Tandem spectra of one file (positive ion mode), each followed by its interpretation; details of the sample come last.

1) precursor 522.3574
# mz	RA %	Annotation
104.1075	51	C5H14NO+
125.0005	1
184.0743	100	C5H15NO4P+
258.1117	3
339.2913	3
504.3475	9	C26H51NO6P+ loss of H2O
522.3580	17	precursor
Result: Level 3: LPC 18:1 | C26H52NO7P | [M+H]+. RT = 8.0 min

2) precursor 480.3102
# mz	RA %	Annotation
97.1014	2
104.1073	53	C5H14NO+
125.0004	3
155.0112	5	C3H8O5P+
173.0214	2
181.0268	13	C5H10O5P+
184.0740	15	C5H15NO4P+
198.0535	2
216.0635	3
240.1005	21	C8H19NO5P+
265.2540	3
308.2961	7	C20H38NO+
339.2907	100	C21H39O3+
Result: The ion is C23H47NO7P+. Class: Glycerophospholipids. RT = 8.1 min

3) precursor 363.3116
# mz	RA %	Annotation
97.1015	5
99.1171	3
107.0706	11
111.1172	3
113.1329	2
117.0915	2
127.1487	1
133.0864	100
151.0970	15	C6H15O4+
169.1957	2	C12H25+
177.1129	16
195.1235	48	C8H19O5+
257.2488	2	C16H33O2+
363.3148	3	precursor
Result: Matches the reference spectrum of 3,6,9,12-Tetraoxatetracosan-1-ol. Formula C20H42O5, ion [M+H]+, structure CCCCCCCCCCCCOCCOCCOCCOCCO. The spectrum does not place double bonds or branches. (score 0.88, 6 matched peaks). RT = 7.8 min

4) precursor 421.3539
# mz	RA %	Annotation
91.0757	1
95.0858	1
97.1016	6	C7H13+
99.1170	2	C7H15+
107.0707	2
109.1015	2
111.1172	4	C8H15+
113.1332	2	C8H17+
117.0916	3	C6H13O2+
123.1171	2
125.1327	1	C9H17+
127.1487	2	C9H19+
133.0864	100
135.1019	1
137.1332	1
151.0971	8	C6H15O4+
151.1486	2
177.1129	16
183.2119	1	C13H27+
195.1235	7	C8H19O5+
239.1498	13	C10H23O6+
403.3621	1
Result: Level 3: related to the [M+H]+ ion of Laureth-5, CCCCCCCCCCCCOCCOCCOCCOCCOCCO, with +CH2 (+14.0157 Da). That gives C23H48O6 ([M+H]+). The scaffold is a hypothesis. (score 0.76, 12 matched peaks). RT = 8.4 min

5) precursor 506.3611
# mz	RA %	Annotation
95.0859	1
104.1074	36	C5H14NO+
109.1016	1
123.1172	1
125.0004	3	C2H6O4P+
166.0633	1
181.0269	9	C5H10O5P+
184.0742	14	C5H15NO4P+
240.1006	14	C8H19NO5P+
365.3067	2	C23H41O3+
447.2767	2
463.2159	1
506.3625	100	precursor
Result: [M+H]+ of LPC O-18:2, C26H52NO6P. RT = 8.4 min

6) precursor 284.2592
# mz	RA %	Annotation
95.0859	17	C7H11+
97.1016	6	C7H13+
109.1016	13	C8H13+
111.1173	7	C8H15+
123.1174	9	C9H15+
125.1327	1
137.1332	6	C10H17+
151.1487	1
184.1704	1
193.1960	5	C14H25+ loss of C3H9NO2
202.0731	1
211.2067	54	C14H27O+ loss of C3H7NO
228.2332	20	C14H30NO+ loss of C3H4O
240.2333	6	C15H30NO+ loss of C2H4O
241.2366	1
249.1846	1
255.2521	1
284.2597	100	precursor
Result: The ion is C17H34NO2+. RT = 7.6 min.
Candidates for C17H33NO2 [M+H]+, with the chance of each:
CCCCCCCCCCCCCC(=O)NCCC=O (in silico) (0.10)
not listed (0.90)

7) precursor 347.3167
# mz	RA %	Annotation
95.0857	11	C7H11+
97.0648	7	C6H9O+
97.1013	7	C7H13+
104.9495	4
107.0707	11	C4H11O3+
107.0859	5	C8H11+
109.1014	25	C8H13+
113.0595	4	C6H9O2+
121.1014	10	C9H13+
123.0807	32	C8H11O+
123.1168	15	C9H15+
133.0865	59
133.8714	4
135.1171	14	C10H15+
137.0963	15	C9H13O+
137.1324	10	C10H17+
149.1326	8	C11H17+
149.8630	4
151.0970	100	C6H15O4+
161.1329	5	C12H17+
177.1265	4
177.1637	5	C13H21+
179.1424	4
201.7772	5
213.1314	5
273.3018	8
291.0792	41
302.1552	5
308.2363	4
329.2499	10
Result: C20H43O4+; most likely C20H42O4 as [M+H]+. No structure assigned. Class: Organooxygen compounds. RT = 9.9 min.
Candidates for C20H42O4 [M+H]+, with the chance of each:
2-[2-(2-tetradecoxyethoxy)ethoxy]ethanol, CCCCCCCCCCCCCCOCCOCCOCCO (0.49)
not listed (0.51)

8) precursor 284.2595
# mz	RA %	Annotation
95.0858	18	C7H11+
97.1015	7	C7H13+
109.1016	13	C8H13+
111.1172	7	C8H15+
123.1173	10	C9H15+
137.1330	6	C10H17+
151.1488	2
184.1698	1
193.1960	5	C14H25+ loss of C3H9NO2
211.2066	48	C14H27O+ loss of C3H7NO
228.2331	20	C14H30NO+ loss of C3H4O
240.2331	6	C15H30NO+ loss of C2H4O
241.2373	2
249.1866	1
254.2493	1
255.2520	2
266.2131	1
284.2599	100	precursor
Result: The ion is C17H34NO2+. RT = 7.4 min.
Candidates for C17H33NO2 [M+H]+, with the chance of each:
CCCCCCCCCCCCCC(=O)NCCC=O (in silico) (0.10)
not listed (0.90)

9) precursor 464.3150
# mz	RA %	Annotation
95.0858	1
98.9845	1
109.1017	1
142.0270	1
155.0112	3
173.0219	1
292.3013	100	C20H38N+
310.3120	48	C20H40NO+
390.2788	14	C20H41NO4P+ loss of C3H6O2
446.3051	24	C23H45NO5P+ loss of H2O
464.3155	31	precursor
Result: [M+H]+ of LPE O-18:2, C23H46NO6P. RT = 8.8 min

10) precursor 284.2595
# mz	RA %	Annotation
74.0606	100	C3H8NO+
184.2314	2
211.1982	12
224.2105	1
226.2180	1
240.2220	28
241.2448	5
249.1990	1
266.2150	7
267.2152	3
Result: The ion is C17H34NO2+. RT = 7.4 min

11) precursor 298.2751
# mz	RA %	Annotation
90.0917	4	C4H12NO+
95.0858	1	C7H11+
97.1015	1	C7H13+
109.1017	2	C8H13+
111.1173	1	C8H15+
123.1175	1	C9H15+
135.1175	1	C10H15+
137.1331	1	C10H17+
191.1804	1
193.1955	1	C14H25+
209.1910	4	C14H25O+ loss of C4H11NO
211.2067	16	C14H27O+ loss of C4H9NO
240.2334	10	C15H30NO+ loss of C3H6O
266.2492	3	C17H32NO+ loss of CH4O
280.1554	1
280.2659	1	C18H34NO+ loss of H2O
298.2756	100	precursor
Result: The ion is C18H36NO2+. RT = 7.5 min

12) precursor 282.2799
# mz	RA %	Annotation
97.0142	4
100.0901	1
109.0992	2
111.1510	3
114.0992	4
121.1413	2
123.1500	2
125.0555	2
128.0826	4
135.0501	2
137.1635	2
139.1602	1
142.1523	2
149.1112	5
153.1218	2
163.1537	4
165.1091	4
167.0836	2
170.2073	4
181.2315	1
184.1620	2
198.1703	3
209.1439	1
212.1858	4
222.2378	1
240.1100	2
247.2147	53
265.2527	100	C18H33O+ loss of NH3
Result: The ion is C18H36NO+. RT = 9.8 min

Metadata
Organism: Homo sapiens
Instrument: LTQ Orbitrap Velos
Preparation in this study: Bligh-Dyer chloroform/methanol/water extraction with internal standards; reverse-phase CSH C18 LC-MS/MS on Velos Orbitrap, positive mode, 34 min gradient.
Time: 24 h
Material: cells
Treatment: mock infection
Strain: HEK293T-ACE2
Dataset: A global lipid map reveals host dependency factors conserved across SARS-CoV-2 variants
